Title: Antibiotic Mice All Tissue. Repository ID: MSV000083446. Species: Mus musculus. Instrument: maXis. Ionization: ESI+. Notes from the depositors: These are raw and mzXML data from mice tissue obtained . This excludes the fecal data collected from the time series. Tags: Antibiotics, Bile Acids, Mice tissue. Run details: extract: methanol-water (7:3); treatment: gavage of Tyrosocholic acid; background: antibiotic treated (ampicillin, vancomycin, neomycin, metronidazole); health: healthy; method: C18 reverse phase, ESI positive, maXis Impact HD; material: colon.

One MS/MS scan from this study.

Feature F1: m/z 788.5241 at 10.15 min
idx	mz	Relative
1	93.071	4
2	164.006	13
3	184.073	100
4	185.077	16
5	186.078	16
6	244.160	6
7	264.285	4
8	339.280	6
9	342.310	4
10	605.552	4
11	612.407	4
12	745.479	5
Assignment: Precursor ion composition C45H75NO8P+; no structure assigned.
Annotated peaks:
- 93.071 C7H9+
- 745.479 C43H70O8P+
